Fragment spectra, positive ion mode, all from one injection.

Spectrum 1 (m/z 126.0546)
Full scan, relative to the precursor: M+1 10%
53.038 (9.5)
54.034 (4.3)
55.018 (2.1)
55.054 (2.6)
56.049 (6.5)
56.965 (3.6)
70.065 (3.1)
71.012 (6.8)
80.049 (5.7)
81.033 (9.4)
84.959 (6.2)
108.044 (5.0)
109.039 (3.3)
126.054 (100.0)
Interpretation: Ion C6H8NO2+, likely [M+H]+ of C6H7NO2; structure open. tR 6.8 min. Energy setting: 35.
Ranked candidates for C6H7NO2 [M+H]+: 2-methyl-4H-1,4-oxazepin-5-one, CC1=CNC(=O)C=CO1 0.06; Cc1occc(=O)c1N (in silico) 0.04; Cc1c(N)occc1=O (in silico) 0.03; something else 0.87
Annotated peaks: 126.054 C6H8NO2+ (precursor); 108.044 C6H6NO+; 81.033 C5H5O+; 80.049 C5H6N+; 71.012 C3H3O2+; 70.065 C4H8N+; 56.049 C3H6N+; 55.054 C4H7+; 55.018 C3H3O+; 54.034 C3H4N+; 53.038 C4H5+

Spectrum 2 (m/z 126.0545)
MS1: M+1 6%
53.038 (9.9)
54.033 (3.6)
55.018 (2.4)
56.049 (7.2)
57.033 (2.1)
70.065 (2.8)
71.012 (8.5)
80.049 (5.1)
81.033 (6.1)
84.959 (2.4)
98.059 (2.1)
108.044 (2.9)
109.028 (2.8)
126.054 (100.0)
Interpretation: Ion C6H8NO2+, likely [M+H]+ of C6H7NO2; structure open. tR 6.5 min. Energy setting: 35.
Ranked candidates for C6H7NO2 [M+H]+: 2-methyl-4H-1,4-oxazepin-5-one, CC1=CNC(=O)C=CO1 0.06; Cc1occc(=O)c1N (in silico) 0.04; Cc1c(N)occc1=O (in silico) 0.03; something else 0.87
Annotated peaks: 126.054 C6H8NO2+ (precursor); 109.028 C6H5O2+; 108.044 C6H6NO+; 98.059 C5H8NO+; 81.033 C5H5O+; 80.049 C5H6N+; 71.012 C3H3O2+; 70.065 C4H8N+; 57.033 C3H5O+; 56.049 C3H6N+; 55.018 C3H3O+; 54.033 C3H4N+; 53.038 C4H5+

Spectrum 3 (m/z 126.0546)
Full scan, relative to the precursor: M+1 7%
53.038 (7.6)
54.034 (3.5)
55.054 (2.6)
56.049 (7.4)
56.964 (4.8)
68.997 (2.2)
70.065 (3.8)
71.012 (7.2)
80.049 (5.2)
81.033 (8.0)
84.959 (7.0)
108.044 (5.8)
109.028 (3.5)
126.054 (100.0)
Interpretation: Ion C6H8NO2+, likely [M+H]+ of C6H7NO2; structure open. tR 6.9 min. Energy setting: 35.
Ranked candidates for C6H7NO2 [M+H]+: 2-methyl-4H-1,4-oxazepin-5-one, CC1=CNC(=O)C=CO1 0.06; Cc1occc(=O)c1N (in silico) 0.04; Cc1c(N)occc1=O (in silico) 0.03; something else 0.87
Annotated peaks: 126.054 C6H8NO2+ (precursor); 109.028 C6H5O2+; 108.044 C6H6NO+; 81.033 C5H5O+; 80.049 C5H6N+; 71.012 C3H3O2+; 70.065 C4H8N+; 68.997 C3HO2+; 56.049 C3H6N+; 55.054 C4H7+; 54.034 C3H4N+; 53.038 C4H5+

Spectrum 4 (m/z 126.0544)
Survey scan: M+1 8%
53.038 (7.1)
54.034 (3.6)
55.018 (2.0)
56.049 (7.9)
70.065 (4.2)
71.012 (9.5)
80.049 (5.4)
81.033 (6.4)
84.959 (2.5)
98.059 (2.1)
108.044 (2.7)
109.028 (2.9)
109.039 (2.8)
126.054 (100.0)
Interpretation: Ion C6H8NO2+, likely [M+H]+ of C6H7NO2; structure open. tR 6.6 min. Energy setting: 35.
Ranked candidates for C6H7NO2 [M+H]+: 2-methyl-4H-1,4-oxazepin-5-one, CC1=CNC(=O)C=CO1 0.06; Cc1occc(=O)c1N (in silico) 0.04; Cc1c(N)occc1=O (in silico) 0.03; something else 0.87
Annotated peaks: 126.054 C6H8NO2+ (precursor); 109.028 C6H5O2+; 108.044 C6H6NO+; 98.059 C5H8NO+; 81.033 C5H5O+; 80.049 C5H6N+; 71.012 C3H3O2+; 70.065 C4H8N+; 56.049 C3H6N+; 55.018 C3H3O+; 54.034 C3H4N+; 53.038 C4H5+

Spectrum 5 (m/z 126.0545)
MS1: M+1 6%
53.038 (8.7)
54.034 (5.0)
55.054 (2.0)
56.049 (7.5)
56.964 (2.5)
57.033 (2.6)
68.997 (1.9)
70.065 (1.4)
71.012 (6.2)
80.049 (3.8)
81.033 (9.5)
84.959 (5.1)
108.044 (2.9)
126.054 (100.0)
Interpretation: Ion C6H8NO2+, likely [M+H]+ of C6H7NO2; structure open. tR 7.0 min. Energy setting: 35.
Ranked candidates for C6H7NO2 [M+H]+: 2-methyl-4H-1,4-oxazepin-5-one, CC1=CNC(=O)C=CO1 0.06; Cc1occc(=O)c1N (in silico) 0.04; Cc1c(N)occc1=O (in silico) 0.03; something else 0.87
Annotated peaks: 126.054 C6H8NO2+ (precursor); 108.044 C6H6NO+; 81.033 C5H5O+; 80.049 C5H6N+; 71.012 C3H3O2+; 70.065 C4H8N+; 68.997 C3HO2+; 57.033 C3H5O+; 56.049 C3H6N+; 55.054 C4H7+; 54.034 C3H4N+; 53.038 C4H5+

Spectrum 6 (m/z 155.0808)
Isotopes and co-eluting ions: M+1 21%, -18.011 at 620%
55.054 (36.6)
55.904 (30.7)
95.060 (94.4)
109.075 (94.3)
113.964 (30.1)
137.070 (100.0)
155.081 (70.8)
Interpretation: Ion C7H11N2O2+, likely [M+H]+ of C7H10N2O2; structure open. tR 6.7 min. Energy setting: 35.
Annotated peaks: 155.081 C7H11N2O2+ (precursor); 137.070 C7H9N2O+; 109.075 C6H9N2+; 95.060 C5H7N2+; 55.054 C4H7+

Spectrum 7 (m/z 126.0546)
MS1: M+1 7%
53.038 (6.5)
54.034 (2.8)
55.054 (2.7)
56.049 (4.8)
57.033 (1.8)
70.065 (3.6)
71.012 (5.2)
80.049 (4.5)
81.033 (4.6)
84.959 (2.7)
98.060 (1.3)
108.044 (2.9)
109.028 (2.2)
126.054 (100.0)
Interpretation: Ion C6H8NO2+, likely [M+H]+ of C6H7NO2; structure open. tR 6.4 min. Energy setting: 35.
Ranked candidates for C6H7NO2 [M+H]+: 2-methyl-4H-1,4-oxazepin-5-one, CC1=CNC(=O)C=CO1 0.06; Cc1occc(=O)c1N (in silico) 0.04; Cc1c(N)occc1=O (in silico) 0.03; something else 0.87
Annotated peaks: 126.054 C6H8NO2+ (precursor); 109.028 C6H5O2+; 108.044 C6H6NO+; 98.060 C5H8NO+; 81.033 C5H5O+; 80.049 C5H6N+; 71.012 C3H3O2+; 70.065 C4H8N+; 57.033 C3H5O+; 56.049 C3H6N+; 55.054 C4H7+; 54.034 C3H4N+; 53.038 C4H5+

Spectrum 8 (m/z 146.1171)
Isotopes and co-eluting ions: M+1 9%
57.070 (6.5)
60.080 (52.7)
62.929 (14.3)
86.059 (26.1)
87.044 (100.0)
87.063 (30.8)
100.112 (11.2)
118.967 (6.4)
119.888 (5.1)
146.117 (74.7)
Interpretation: Composition C7H16NO2+; not identified further. tR 6.8 min. Energy setting: 35.
Annotated peaks: 146.117 C7H16NO2+ (precursor); 100.112 C6H14N+; 87.044 C4H7O2+; 86.059 C4H8NO+; 60.080 C3H10N+; 57.070 C4H9+

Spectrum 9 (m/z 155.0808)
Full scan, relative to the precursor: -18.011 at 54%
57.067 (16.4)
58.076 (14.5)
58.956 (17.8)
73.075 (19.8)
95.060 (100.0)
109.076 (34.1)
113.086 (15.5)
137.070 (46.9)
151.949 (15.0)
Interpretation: Ion C7H11N2O2+, likely [M+H]+ of C7H10N2O2; structure open. tR 6.7 min. Energy setting: 35.
Annotated peaks: 137.070 C7H9N2O+; 109.076 C6H9N2+; 95.060 C5H7N2+; 73.075 C3H9N2+

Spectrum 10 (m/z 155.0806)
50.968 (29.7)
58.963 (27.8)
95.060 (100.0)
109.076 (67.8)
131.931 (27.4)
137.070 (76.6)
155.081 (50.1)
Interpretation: Ion C7H11N2O2+, likely [M+H]+ of C7H10N2O2; structure open. tR 6.7 min. Energy setting: 35.
Annotated peaks: 155.081 C7H11N2O2+ (precursor); 137.070 C7H9N2O+; 109.076 C6H9N2+; 95.060 C5H7N2+

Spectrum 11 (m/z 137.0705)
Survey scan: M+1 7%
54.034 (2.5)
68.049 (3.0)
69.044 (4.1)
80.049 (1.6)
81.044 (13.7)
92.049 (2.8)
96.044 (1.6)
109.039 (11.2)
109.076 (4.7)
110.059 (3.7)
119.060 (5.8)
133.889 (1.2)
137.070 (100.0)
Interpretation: Composition C7H9N2O+; not identified further. tR 6.8 min. Energy setting: 35.
Annotated peaks: 137.070 C7H9N2O+ (precursor); 119.060 C7H7N2+; 110.059 C6H8NO+; 109.076 C6H9N2+; 109.039 C5H5N2O+; 96.044 C5H6NO+; 92.049 C6H6N+; 81.044 C4H5N2+; 80.049 C5H6N+; 69.044 C3H5N2+; 68.049 C4H6N+; 54.034 C3H4N+

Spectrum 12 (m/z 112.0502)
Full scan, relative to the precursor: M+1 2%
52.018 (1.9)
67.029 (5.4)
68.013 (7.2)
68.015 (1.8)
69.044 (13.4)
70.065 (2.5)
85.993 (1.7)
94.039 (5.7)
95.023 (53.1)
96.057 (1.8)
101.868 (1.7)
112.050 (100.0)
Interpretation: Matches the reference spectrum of Cytosine. Formula C4H5N3O, ion [M+H]+, structure Nc1ccnc(=O)[nH]1. tR 7.0 min. Energy setting: 35.
Annotated peaks: 112.050 C4H6N3O+ (precursor); 95.023 C4H3N2O+; 94.039 C4H4N3+; 69.044 C3H5N2+; 68.013 C3H2NO+; 67.029 C3H3N2+; 52.018 C3H2N+

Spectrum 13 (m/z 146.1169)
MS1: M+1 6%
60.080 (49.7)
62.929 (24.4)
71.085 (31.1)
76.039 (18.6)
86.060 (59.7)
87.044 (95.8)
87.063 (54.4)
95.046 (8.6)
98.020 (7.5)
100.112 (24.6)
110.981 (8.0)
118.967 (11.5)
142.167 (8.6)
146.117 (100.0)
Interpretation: Composition C7H16NO2+; not identified further. tR 6.9 min. Energy setting: 35.
Annotated peaks: 146.117 C7H16NO2+ (precursor); 100.112 C6H14N+; 87.044 C4H7O2+; 86.060 C4H8NO+; 76.039 C2H6NO2+; 71.085 C5H11+; 60.080 C3H10N+

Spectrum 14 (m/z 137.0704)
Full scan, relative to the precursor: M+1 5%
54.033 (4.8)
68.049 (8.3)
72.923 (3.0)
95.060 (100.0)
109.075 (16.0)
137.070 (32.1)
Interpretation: Composition C7H9N2O+; not identified further. tR 6.5 min. Energy setting: 35.
Annotated peaks: 137.070 C7H9N2O+ (precursor); 109.075 C6H9N2+; 95.060 C5H7N2+; 68.049 C4H6N+; 54.033 C3H4N+

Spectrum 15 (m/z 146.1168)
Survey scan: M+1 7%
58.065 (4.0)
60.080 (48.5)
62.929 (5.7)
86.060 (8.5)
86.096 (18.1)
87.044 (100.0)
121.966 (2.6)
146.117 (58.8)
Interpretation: Composition C7H16NO2+; not identified further. tR 6.5 min. Energy setting: 35.
Annotated peaks: 146.117 C7H16NO2+ (precursor); 87.044 C4H7O2+; 86.096 C5H12N+; 86.060 C4H8NO+; 60.080 C3H10N+; 58.065 C3H8N+

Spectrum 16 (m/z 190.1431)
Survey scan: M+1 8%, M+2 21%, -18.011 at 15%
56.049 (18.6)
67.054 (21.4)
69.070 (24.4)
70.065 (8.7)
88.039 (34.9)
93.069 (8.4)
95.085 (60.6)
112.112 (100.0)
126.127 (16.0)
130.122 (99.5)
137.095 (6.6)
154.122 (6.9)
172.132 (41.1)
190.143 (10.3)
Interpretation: Ion C9H20NO3+, likely [M+H]+ of C9H19NO3; structure open. tR 6.8 min. Energy setting: 35.
Ranked candidates for C9H19NO3 [M+H]+: CCCCCC(O)C(N)CC(=O)O (in silico) 0.19; CCCCC(O)CC(N)CC(=O)O (in silico) 0.03; something else 0.78
Annotated peaks: 190.143 C9H20NO3+ (precursor); 172.132 C9H18NO2+; 154.122 C9H16NO+; 137.095 C9H13O+; 130.122 C7H16NO+; 126.127 C8H16N+; 112.112 C7H14N+; 95.085 C7H11+; 93.069 C7H9+; 88.039 C3H6NO2+; 70.065 C4H8N+; 69.070 C5H9+; 67.054 C5H7+; 56.049 C3H6N+

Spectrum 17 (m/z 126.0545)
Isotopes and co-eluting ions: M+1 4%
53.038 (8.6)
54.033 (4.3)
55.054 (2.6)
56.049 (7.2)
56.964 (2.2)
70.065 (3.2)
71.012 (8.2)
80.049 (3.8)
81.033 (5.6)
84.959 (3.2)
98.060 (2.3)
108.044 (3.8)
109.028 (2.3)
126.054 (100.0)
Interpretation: Ion C6H8NO2+, likely [M+H]+ of C6H7NO2; structure open. tR 6.7 min. Energy setting: 35.
Ranked candidates for C6H7NO2 [M+H]+: 2-methyl-4H-1,4-oxazepin-5-one, CC1=CNC(=O)C=CO1 0.06; Cc1occc(=O)c1N (in silico) 0.04; Cc1c(N)occc1=O (in silico) 0.03; something else 0.87
Annotated peaks: 126.054 C6H8NO2+ (precursor); 109.028 C6H5O2+; 108.044 C6H6NO+; 98.060 C5H8NO+; 81.033 C5H5O+; 80.049 C5H6N+; 71.012 C3H3O2+; 70.065 C4H8N+; 56.049 C3H6N+; 55.054 C4H7+; 54.033 C3H4N+; 53.038 C4H5+

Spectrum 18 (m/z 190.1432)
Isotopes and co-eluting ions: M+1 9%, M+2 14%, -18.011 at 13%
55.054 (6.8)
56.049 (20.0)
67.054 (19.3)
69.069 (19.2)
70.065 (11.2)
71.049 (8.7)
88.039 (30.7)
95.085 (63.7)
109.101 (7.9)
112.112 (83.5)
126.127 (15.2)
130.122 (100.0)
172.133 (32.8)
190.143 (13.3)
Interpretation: Ion C9H20NO3+, likely [M+H]+ of C9H19NO3; structure open. tR 6.9 min. Energy setting: 35.
Ranked candidates for C9H19NO3 [M+H]+: CCCCCC(O)C(N)CC(=O)O (in silico) 0.19; CCCCC(O)CC(N)CC(=O)O (in silico) 0.03; something else 0.78
Annotated peaks: 190.143 C9H20NO3+ (precursor); 172.133 C9H18NO2+; 130.122 C7H16NO+; 126.127 C8H16N+; 112.112 C7H14N+; 109.101 C8H13+; 95.085 C7H11+; 88.039 C3H6NO2+; 71.049 C4H7O+; 70.065 C4H8N+; 69.069 C5H9+; 67.054 C5H7+; 56.049 C3H6N+; 55.054 C4H7+

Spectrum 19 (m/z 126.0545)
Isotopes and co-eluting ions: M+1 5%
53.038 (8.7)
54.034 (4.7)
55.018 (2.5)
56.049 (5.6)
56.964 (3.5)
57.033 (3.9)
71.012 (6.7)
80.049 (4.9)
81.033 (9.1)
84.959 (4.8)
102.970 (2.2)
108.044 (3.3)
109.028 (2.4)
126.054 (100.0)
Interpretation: Ion C6H8NO2+, likely [M+H]+ of C6H7NO2; structure open. tR 6.8 min. Energy setting: 35.
Ranked candidates for C6H7NO2 [M+H]+: 2-methyl-4H-1,4-oxazepin-5-one, CC1=CNC(=O)C=CO1 0.06; Cc1occc(=O)c1N (in silico) 0.04; Cc1c(N)occc1=O (in silico) 0.03; something else 0.87
Annotated peaks: 126.054 C6H8NO2+ (precursor); 109.028 C6H5O2+; 108.044 C6H6NO+; 81.033 C5H5O+; 80.049 C5H6N+; 71.012 C3H3O2+; 57.033 C3H5O+; 56.049 C3H6N+; 55.018 C3H3O+; 54.034 C3H4N+; 53.038 C4H5+

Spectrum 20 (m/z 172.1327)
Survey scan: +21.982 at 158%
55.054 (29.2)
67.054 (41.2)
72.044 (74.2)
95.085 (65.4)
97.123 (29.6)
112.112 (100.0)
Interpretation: Composition C9H18NO2+; not identified further. tR 6.9 min. Energy setting: 35.
Annotated peaks: 112.112 C7H14N+; 95.085 C7H11+; 72.044 C3H6NO+; 67.054 C5H7+; 55.054 C4H7+

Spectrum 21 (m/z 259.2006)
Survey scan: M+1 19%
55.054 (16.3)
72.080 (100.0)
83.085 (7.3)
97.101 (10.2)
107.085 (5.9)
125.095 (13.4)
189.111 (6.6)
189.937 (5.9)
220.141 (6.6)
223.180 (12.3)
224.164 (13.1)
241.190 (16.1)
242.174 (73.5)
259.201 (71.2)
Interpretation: Ion C13H27N2O3+, likely [M+H]+ of C13H26N2O3; structure open. tR 6.7 min. Energy setting: 35.
Ranked candidates for C13H26N2O3 [M+H]+: NCCCCNC(=O)CCCCCCCC(=O)O (in silico) 0.19; something else 0.81
Annotated peaks: 259.201 C13H27N2O3+ (precursor); 242.174 C13H24NO3+; 241.190 C13H25N2O2+; 224.164 C13H22NO2+; 223.180 C13H23N2O+; 125.095 C8H13O+; 107.085 C8H11+; 97.101 C7H13+; 83.085 C6H11+; 72.080 C4H10N+; 55.054 C4H7+

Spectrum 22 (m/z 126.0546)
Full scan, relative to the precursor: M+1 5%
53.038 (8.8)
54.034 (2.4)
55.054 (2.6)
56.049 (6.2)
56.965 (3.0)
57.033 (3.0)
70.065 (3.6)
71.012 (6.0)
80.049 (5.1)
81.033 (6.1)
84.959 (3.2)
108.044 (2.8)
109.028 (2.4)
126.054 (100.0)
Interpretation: Ion C6H8NO2+, likely [M+H]+ of C6H7NO2; structure open. tR 6.6 min. Energy setting: 35.
Ranked candidates for C6H7NO2 [M+H]+: 2-methyl-4H-1,4-oxazepin-5-one, CC1=CNC(=O)C=CO1 0.06; Cc1occc(=O)c1N (in silico) 0.04; Cc1c(N)occc1=O (in silico) 0.03; something else 0.87
Annotated peaks: 126.054 C6H8NO2+ (precursor); 109.028 C6H5O2+; 108.044 C6H6NO+; 81.033 C5H5O+; 80.049 C5H6N+; 71.012 C3H3O2+; 70.065 C4H8N+; 57.033 C3H5O+; 56.049 C3H6N+; 55.054 C4H7+; 54.034 C3H4N+; 53.038 C4H5+

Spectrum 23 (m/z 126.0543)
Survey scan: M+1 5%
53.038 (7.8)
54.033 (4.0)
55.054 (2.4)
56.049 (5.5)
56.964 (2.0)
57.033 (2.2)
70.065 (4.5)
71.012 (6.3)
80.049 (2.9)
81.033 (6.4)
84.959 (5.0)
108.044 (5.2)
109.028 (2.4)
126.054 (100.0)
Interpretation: Ion C6H8NO2+, likely [M+H]+ of C6H7NO2; structure open. tR 6.7 min. Energy setting: 35.
Ranked candidates for C6H7NO2 [M+H]+: 2-methyl-4H-1,4-oxazepin-5-one, CC1=CNC(=O)C=CO1 0.06; Cc1occc(=O)c1N (in silico) 0.04; Cc1c(N)occc1=O (in silico) 0.03; something else 0.87
Annotated peaks: 126.054 C6H8NO2+ (precursor); 109.028 C6H5O2+; 108.044 C6H6NO+; 81.033 C5H5O+; 80.049 C5H6N+; 71.012 C3H3O2+; 70.065 C4H8N+; 57.033 C3H5O+; 56.049 C3H6N+; 55.054 C4H7+; 54.033 C3H4N+; 53.038 C4H5+

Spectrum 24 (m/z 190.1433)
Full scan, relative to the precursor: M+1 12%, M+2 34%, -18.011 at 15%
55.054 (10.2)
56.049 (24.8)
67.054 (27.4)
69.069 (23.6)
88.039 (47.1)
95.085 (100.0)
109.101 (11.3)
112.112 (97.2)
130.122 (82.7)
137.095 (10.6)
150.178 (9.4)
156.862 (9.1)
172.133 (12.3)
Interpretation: Composition C9H20NO3+; not identified further. tR 7.0 min. Energy setting: 35.
Annotated peaks: 172.133 C9H18NO2+; 137.095 C9H13O+; 130.122 C7H16NO+; 112.112 C7H14N+; 109.101 C8H13+; 95.085 C7H11+; 88.039 C3H6NO2+; 69.069 C5H9+; 67.054 C5H7+; 56.049 C3H6N+; 55.054 C4H7+

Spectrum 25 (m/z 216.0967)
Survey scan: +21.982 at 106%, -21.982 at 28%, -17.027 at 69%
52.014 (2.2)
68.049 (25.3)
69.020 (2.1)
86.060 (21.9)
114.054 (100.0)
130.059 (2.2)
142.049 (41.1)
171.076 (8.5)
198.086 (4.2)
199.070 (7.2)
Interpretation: Ion C8H14N3O4+, likely [M+H]+ of C8H13N3O4; structure open. tR 6.7 min. Energy setting: 35.
Ranked candidates for C8H13N3O4 [M+H]+: NC(=O)CNC(=O)C1CC(O)CN1C=O (in silico) 0.12; NC(=O)CNC(=O)CN1CC(O)CC1=O 0.04; something else 0.84
Annotated peaks: 199.070 C8H11N2O4+; 198.086 C8H12N3O3+; 171.076 C7H11N2O3+; 142.049 C6H8NO3+; 114.054 C5H8NO2+; 86.060 C4H8NO+; 68.049 C4H6N+

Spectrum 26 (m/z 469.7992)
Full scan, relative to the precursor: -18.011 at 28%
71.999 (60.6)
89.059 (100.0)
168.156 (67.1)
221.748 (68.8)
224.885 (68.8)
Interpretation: No confident match or formula. tR 6.8 min. Energy setting: 35.

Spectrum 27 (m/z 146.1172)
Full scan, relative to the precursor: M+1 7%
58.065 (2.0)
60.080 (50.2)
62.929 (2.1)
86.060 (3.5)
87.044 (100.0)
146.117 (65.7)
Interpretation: Composition C7H16NO2+; not identified further. tR 6.7 min. Energy setting: 35.
Annotated peaks: 146.117 C7H16NO2+ (precursor); 87.044 C4H7O2+; 60.080 C3H10N+

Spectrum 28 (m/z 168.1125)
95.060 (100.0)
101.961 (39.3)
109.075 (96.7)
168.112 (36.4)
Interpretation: Ion C8H14N3O+, likely [M+H]+ of C8H13N3O; structure open. tR 6.5 min. Energy setting: 35.
Ranked candidates for C8H13N3O [M+H]+: CC(=O)NN=C1C=CN(C)CC1 (in silico) 0.07; N-methyl-3-(1-methylpyrazol-4-yl)propanamide, CNC(=O)CCc1cnn(C)c1 0.06; something else 0.87
Annotated peaks: 168.112 C8H14N3O+ (precursor); 109.075 C6H9N2+; 95.060 C5H7N2+

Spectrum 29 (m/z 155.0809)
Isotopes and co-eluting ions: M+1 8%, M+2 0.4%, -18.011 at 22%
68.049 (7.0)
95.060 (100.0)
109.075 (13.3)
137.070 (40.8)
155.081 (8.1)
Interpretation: Ion C7H11N2O2+, likely [M+H]+ of C7H10N2O2; structure open. tR 6.4 min. Energy setting: 35.
Ranked candidates for C7H10N2O2 [M+H]+: 3-(1-methylimidazol-4-yl)propanoic acid, Cn1cnc(CCC(=O)O)c1 0.23; something else 0.77
Annotated peaks: 155.081 C7H11N2O2+ (precursor); 137.070 C7H9N2O+; 109.075 C6H9N2+; 95.060 C5H7N2+; 68.049 C4H6N+

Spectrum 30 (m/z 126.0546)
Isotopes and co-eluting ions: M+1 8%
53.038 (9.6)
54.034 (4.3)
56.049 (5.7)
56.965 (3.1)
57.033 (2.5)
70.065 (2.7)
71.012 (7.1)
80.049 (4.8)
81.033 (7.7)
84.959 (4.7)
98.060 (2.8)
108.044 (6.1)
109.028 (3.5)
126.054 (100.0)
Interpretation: Ion C6H8NO2+, likely [M+H]+ of C6H7NO2; structure open. tR 6.9 min. Energy setting: 35.
Ranked candidates for C6H7NO2 [M+H]+: 2-methyl-4H-1,4-oxazepin-5-one, CC1=CNC(=O)C=CO1 0.06; Cc1occc(=O)c1N (in silico) 0.04; Cc1c(N)occc1=O (in silico) 0.03; something else 0.87
Annotated peaks: 126.054 C6H8NO2+ (precursor); 109.028 C6H5O2+; 108.044 C6H6NO+; 98.060 C5H8NO+; 81.033 C5H5O+; 80.049 C5H6N+; 71.012 C3H3O2+; 70.065 C4H8N+; 57.033 C3H5O+; 56.049 C3H6N+; 54.034 C3H4N+; 53.038 C4H5+

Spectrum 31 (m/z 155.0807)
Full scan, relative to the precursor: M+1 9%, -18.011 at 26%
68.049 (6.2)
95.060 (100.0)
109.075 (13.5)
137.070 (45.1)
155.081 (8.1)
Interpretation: Ion C7H11N2O2+, likely [M+H]+ of C7H10N2O2; structure open. tR 6.5 min. Energy setting: 35.
Ranked candidates for C7H10N2O2 [M+H]+: 3-(1-methylimidazol-4-yl)propanoic acid, Cn1cnc(CCC(=O)O)c1 0.23; something else 0.77
Annotated peaks: 155.081 C7H11N2O2+ (precursor); 137.070 C7H9N2O+; 109.075 C6H9N2+; 95.060 C5H7N2+; 68.049 C4H6N+

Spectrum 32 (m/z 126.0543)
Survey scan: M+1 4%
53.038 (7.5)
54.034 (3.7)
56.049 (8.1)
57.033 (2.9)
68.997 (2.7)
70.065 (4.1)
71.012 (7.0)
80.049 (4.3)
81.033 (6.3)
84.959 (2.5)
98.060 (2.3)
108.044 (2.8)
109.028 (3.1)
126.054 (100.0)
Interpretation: Ion C6H8NO2+, likely [M+H]+ of C6H7NO2; structure open. tR 6.5 min. Energy setting: 35.
Ranked candidates for C6H7NO2 [M+H]+: 2-methyl-4H-1,4-oxazepin-5-one, CC1=CNC(=O)C=CO1 0.06; Cc1occc(=O)c1N (in silico) 0.04; Cc1c(N)occc1=O (in silico) 0.03; something else 0.87
Annotated peaks: 126.054 C6H8NO2+ (precursor); 109.028 C6H5O2+; 108.044 C6H6NO+; 98.060 C5H8NO+; 81.033 C5H5O+; 80.049 C5H6N+; 71.012 C3H3O2+; 70.065 C4H8N+; 68.997 C3HO2+; 57.033 C3H5O+; 56.049 C3H6N+; 54.034 C3H4N+; 53.038 C4H5+

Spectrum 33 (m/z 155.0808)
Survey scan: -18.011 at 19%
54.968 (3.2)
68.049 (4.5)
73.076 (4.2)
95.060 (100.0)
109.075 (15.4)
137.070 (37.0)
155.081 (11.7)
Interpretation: Ion C7H11N2O2+, likely [M+H]+ of C7H10N2O2; structure open. tR 6.5 min. Energy setting: 35.
Ranked candidates for C7H10N2O2 [M+H]+: 3-(1-methylimidazol-4-yl)propanoic acid, Cn1cnc(CCC(=O)O)c1 0.23; something else 0.77
Annotated peaks: 155.081 C7H11N2O2+ (precursor); 137.070 C7H9N2O+; 109.075 C6H9N2+; 95.060 C5H7N2+; 73.076 C3H9N2+; 68.049 C4H6N+

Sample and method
Organism or sample type: Homo sapiens
MS platform: Obitrap ID-X Tribrid
Study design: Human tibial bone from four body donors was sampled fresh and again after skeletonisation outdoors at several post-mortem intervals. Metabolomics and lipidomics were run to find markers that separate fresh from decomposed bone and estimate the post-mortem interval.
Sample: time: 872 days post-mortem; method: HILIC, positive ESI, metabolomics; material: tibial bone; clinical group: deceased body donor; decomposition stage: Skeletonised
Title: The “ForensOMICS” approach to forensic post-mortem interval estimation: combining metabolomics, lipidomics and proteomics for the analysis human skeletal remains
